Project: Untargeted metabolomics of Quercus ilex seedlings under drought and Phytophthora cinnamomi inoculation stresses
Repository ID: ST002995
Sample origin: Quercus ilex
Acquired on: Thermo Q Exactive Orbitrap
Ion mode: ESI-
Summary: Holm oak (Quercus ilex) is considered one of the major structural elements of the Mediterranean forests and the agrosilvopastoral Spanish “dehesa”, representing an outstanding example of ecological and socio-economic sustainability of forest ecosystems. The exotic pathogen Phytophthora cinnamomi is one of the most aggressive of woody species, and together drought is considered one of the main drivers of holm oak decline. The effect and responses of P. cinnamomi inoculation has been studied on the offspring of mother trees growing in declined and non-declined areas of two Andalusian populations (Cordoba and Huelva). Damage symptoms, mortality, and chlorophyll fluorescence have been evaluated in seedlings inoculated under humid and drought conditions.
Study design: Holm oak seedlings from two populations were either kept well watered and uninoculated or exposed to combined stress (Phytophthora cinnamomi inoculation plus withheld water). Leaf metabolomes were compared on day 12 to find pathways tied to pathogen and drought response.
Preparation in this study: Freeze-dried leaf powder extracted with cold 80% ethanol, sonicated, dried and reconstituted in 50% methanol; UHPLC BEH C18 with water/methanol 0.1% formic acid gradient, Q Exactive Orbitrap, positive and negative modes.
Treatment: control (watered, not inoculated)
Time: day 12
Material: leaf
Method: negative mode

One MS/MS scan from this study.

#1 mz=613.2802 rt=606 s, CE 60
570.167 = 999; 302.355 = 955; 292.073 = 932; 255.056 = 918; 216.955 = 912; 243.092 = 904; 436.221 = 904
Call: Not annotated.
